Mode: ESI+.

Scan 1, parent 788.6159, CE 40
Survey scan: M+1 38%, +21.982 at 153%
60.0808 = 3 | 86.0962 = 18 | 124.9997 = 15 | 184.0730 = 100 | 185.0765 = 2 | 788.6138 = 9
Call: Lipid: PC 36:1 (C44H86NO8P, [M+H]+). Eluted at 1.4 min.

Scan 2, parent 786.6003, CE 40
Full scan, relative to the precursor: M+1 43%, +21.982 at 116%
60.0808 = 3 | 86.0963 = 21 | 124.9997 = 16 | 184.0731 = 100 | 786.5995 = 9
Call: Level 3: PC 36:2 | C44H84NO8P | [M+H]+. Eluted at 1.4 min.

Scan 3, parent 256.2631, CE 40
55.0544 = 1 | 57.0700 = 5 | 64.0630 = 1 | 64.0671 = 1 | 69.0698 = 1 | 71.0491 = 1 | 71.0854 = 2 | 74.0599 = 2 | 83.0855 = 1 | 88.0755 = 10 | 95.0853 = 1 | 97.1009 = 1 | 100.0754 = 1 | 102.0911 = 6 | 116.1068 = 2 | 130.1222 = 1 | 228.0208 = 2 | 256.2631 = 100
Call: Palmitamide, C16H33NO, [M+H]+, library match (level 2). SMILES CCCCCCCCCCCCCCCC(N)=O Chain isomers are possible. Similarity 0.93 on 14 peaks. Eluted at 1.4 min.

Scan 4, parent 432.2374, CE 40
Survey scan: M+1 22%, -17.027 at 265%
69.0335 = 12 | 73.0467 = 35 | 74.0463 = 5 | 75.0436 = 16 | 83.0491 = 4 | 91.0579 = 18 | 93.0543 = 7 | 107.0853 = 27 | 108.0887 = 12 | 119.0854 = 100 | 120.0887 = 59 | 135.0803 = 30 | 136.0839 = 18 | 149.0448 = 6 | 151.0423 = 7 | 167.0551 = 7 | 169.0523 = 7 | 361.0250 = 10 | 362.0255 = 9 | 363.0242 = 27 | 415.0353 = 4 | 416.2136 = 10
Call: The ion is C24H34NO6+. Eluted at 1.4 min.

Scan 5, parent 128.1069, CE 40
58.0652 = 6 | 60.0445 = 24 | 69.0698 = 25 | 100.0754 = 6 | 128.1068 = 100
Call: The ion is C7H14NO+. Eluted at 1.4 min.
Structure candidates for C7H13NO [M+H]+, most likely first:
N-cyclopentylacetamide, CC(=O)NC1CCCC1: 17%
2,4,4-trimethyl-5,6-dihydro-1,3-oxazine, CC1=NC(C)(C)CCO1: 4%
not listed: 79%

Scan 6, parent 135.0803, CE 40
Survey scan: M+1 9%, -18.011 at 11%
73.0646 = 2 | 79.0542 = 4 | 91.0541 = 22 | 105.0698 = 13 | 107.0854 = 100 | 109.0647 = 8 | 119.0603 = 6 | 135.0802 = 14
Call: The ion is C9H11O+. Likely class: Benzene and substituted derivatives. Eluted at 1.4 min.

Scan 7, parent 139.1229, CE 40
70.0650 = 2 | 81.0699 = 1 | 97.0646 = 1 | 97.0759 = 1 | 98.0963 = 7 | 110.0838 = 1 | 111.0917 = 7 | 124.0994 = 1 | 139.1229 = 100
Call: The ion is C8H15N2+. Eluted at 1.4 min.

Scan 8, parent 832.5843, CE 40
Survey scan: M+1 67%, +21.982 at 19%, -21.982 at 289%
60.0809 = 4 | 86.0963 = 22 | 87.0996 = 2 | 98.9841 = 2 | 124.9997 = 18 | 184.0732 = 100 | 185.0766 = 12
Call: Fragments are those of a phosphatidylcholine. Mass fits PC 40:7, C48H82NO8P, as [M+H]+. Sum composition; the individual chains are not resolved. Eluted at 1.4 min.

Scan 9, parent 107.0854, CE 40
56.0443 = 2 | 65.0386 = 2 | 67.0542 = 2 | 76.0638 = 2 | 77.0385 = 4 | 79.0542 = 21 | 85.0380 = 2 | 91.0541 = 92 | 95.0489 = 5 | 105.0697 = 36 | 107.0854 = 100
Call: The ion is C8H11+. Eluted at 1.4 min.

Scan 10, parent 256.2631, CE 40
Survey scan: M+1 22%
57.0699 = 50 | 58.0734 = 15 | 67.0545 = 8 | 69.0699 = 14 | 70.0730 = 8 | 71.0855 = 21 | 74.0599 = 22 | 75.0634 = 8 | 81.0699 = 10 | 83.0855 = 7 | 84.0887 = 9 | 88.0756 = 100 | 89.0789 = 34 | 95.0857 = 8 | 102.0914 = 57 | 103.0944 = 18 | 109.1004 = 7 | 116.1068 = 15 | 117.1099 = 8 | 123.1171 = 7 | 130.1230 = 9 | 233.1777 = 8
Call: The ion is C16H34NO+. Likely class: Fatty Acyls. Eluted at 1.4 min.

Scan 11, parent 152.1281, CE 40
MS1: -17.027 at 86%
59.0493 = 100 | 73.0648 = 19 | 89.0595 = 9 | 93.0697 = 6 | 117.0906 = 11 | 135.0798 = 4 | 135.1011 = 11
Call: C6H18NO3+; most likely C6H14O3 as [M+NH4]+. No structure assigned. Eluted at 1.5 min.

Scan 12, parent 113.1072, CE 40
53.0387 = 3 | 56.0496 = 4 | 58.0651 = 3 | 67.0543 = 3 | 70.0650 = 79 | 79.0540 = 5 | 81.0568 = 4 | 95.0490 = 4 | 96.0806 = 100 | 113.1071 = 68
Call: The ion is C6H13N2+. Eluted at 1.5 min.

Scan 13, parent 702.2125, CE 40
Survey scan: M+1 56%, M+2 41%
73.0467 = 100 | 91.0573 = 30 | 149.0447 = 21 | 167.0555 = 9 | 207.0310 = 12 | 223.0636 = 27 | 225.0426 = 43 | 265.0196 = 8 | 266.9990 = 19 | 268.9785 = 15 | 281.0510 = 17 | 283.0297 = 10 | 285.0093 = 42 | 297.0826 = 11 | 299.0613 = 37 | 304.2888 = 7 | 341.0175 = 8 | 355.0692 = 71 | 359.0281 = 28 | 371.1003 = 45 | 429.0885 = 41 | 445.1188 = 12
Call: Unknown. Eluted at 1.5 min.

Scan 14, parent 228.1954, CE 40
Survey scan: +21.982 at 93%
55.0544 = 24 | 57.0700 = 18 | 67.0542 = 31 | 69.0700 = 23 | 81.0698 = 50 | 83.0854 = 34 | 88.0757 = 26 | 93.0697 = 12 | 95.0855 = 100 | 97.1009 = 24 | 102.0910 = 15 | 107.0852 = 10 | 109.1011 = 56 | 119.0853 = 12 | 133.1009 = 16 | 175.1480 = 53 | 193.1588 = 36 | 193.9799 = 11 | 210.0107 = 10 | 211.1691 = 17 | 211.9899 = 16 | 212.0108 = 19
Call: The ion is C13H26NO2+. Eluted at 1.5 min.

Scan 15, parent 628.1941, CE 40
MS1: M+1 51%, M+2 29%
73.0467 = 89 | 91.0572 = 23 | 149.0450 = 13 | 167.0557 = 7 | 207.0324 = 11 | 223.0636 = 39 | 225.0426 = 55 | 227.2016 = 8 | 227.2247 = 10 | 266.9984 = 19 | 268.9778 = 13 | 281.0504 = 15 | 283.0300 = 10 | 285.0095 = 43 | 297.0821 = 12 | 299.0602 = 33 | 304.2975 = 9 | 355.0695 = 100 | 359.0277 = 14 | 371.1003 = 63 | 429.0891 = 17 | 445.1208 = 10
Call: Not annotated. Eluted at 1.5 min.

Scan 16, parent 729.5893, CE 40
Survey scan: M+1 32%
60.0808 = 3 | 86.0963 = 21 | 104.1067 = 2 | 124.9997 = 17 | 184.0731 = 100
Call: Level 3: SM 36:2;O2 | C41H81N2O6P | [M+H]+. Eluted at 1.5 min.

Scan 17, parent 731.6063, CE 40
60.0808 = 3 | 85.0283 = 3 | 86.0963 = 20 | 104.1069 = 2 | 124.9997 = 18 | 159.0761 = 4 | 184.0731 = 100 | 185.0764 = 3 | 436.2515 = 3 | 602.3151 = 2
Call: The ion is C41H84N2O6P+. Eluted at 1.5 min.

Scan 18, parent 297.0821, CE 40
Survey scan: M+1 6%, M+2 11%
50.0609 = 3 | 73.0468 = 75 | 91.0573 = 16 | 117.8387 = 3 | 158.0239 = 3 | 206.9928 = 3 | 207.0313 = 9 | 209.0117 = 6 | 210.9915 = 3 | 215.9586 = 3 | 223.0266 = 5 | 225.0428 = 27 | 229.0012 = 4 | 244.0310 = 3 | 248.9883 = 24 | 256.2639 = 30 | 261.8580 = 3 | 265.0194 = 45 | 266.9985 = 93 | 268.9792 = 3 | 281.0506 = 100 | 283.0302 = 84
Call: No annotation. Eluted at 1.5 min.

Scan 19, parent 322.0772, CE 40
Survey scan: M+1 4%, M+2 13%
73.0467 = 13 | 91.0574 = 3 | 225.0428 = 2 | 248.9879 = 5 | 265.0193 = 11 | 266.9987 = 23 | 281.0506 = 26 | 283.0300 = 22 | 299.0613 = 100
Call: Unknown. Eluted at 1.5 min.

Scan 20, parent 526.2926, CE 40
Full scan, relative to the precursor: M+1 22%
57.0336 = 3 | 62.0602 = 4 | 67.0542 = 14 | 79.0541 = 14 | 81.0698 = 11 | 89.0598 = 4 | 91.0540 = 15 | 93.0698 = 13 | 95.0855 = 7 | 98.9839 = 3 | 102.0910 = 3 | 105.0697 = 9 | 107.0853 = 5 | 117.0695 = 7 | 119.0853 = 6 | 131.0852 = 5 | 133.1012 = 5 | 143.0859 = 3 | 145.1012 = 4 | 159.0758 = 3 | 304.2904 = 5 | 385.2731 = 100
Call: Fragments are those of a lysophosphatidylethanolamine. Mass fits LPE 22:6, C27H44NO7P, as [M+H]+. Eluted at 1.5 min.

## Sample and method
Mass spectrometer: Thermo Q Exactive HF-X Orbitrap
Sample metadata: run type: pooled QC; method: data-dependent MS/MS, positive mode; chromatography: HILIC; SeQuant ZIC- pHILIC (150 x 2.1mm,5um); material: Brain
Data set: Balancing brain metabolic states during sickness and recovery sleep
Accession: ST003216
